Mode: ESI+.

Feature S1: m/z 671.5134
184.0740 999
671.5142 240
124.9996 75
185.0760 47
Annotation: Level 3: SM 32:3;O2 | C37H71N2O6P | [M+H]+. It comes off at 9.7 min.

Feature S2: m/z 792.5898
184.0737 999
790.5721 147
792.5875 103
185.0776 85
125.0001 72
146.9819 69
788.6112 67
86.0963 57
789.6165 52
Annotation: Fragment formulas: 184.0737 C5H15NO4P+, 125.0001 C2H6O4P+, 86.0963 C5H12N+. Lipid PC O-38:6 (C46H82NO7P, [M+H]+); chains and positions are not fixed. Estimated probability 0.90. It comes off at 12.4 min.

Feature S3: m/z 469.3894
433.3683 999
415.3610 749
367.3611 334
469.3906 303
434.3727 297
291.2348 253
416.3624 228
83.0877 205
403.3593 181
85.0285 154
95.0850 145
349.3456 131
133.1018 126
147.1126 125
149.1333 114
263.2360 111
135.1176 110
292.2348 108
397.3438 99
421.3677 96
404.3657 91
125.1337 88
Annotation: Fragments: 433.3683 C28H49O3+, 415.3610 C28H47O2+. Ion formula probably C28H53O5+. Estimated probability 0.74. It comes off at 10.2 min.

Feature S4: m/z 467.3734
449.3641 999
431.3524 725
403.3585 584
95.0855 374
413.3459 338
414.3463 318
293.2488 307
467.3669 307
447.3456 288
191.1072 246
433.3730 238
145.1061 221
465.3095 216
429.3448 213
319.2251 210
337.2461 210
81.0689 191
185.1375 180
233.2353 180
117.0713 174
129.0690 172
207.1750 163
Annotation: Fragments: 449.3641 C28H49O4+, 431.3524 C28H47O3+, 413.3459 C28H45O2+, 403.3585 C27H47O2+, 293.2488 C19H33O2+, 95.0855 C7H11+. Ion formula probably C28H51O5+. Estimated probability 0.55. It comes off at 9.8 min.

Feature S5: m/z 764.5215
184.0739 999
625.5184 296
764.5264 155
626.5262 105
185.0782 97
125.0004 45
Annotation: The ion is C41H76NNaO8P+. Class: Glycerophospholipids. This ion alone may not settle the call. Estimated probability 0.97. It comes off at 13.5 min.

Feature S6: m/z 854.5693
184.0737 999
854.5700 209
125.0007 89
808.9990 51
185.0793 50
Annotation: The ion is C48H82NNaO8P+. Class: Glycerophospholipids. This ion alone may not settle the call. Estimated probability 0.97. It comes off at 12.2 min.

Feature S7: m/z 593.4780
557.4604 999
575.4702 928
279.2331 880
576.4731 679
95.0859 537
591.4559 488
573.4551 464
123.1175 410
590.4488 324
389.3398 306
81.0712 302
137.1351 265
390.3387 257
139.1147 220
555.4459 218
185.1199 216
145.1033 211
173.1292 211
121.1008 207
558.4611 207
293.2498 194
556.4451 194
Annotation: Peaks explained: 575.4702 C36H63O5+, 557.4604 C36H61O4+. The ion is C36H65O6+. Estimated probability 0.95. It comes off at 10.5 min.

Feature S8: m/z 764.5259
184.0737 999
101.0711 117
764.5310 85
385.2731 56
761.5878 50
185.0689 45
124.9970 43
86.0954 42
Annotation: Assigned ions: 184.0737 C5H15NO4P+, 86.0954 C5H12N+. Ion formula probably C43H75NO8P+. It comes off at 14.1 min.

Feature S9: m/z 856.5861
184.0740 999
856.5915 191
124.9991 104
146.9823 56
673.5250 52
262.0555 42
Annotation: Peaks explained: 184.0740 C5H15NO4P+, 124.9991 C2H6O4P+. Ion C50H83NO8P+, likely [M+H]+ of C50H82NO8P; structure open. Class: Glycerophospholipids. Estimated probability 0.94. It comes off at 13.1 min.

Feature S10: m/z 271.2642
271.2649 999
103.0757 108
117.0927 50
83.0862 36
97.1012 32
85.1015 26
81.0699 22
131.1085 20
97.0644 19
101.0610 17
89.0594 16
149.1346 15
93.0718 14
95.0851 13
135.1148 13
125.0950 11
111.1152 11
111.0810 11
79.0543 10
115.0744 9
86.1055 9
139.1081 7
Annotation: Assigned ions: 117.0927 C6H13O2+, 103.0757 C5H11O2+. The ion is C17H35O2+. Estimated probability 1.00. It comes off at 11.7 min.

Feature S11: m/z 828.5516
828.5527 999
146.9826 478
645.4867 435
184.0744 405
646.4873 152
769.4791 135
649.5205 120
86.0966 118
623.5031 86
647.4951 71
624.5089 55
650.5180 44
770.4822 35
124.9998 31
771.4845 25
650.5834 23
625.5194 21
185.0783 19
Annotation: Peaks explained: 769.4791 C43H71NaO8P+, 146.9826 C2H5NaO4P+. The ion is C46H80NNaO8P+. Class: Glycerophospholipids. Estimated probability 0.98. It comes off at 9.6 min.

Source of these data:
Source: Homo sapiens
Mass spectrometer: maXis 4G
Study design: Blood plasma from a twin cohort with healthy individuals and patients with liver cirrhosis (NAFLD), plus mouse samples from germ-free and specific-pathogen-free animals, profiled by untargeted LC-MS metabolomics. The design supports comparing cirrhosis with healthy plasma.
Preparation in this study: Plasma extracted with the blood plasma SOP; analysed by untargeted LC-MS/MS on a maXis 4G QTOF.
Material: blood plasma
Clinical group: liver cirrhosis
Project: Nobel twin study blood plasma
Tags: blood, serum, twins, NAFLD, Cirrhosis
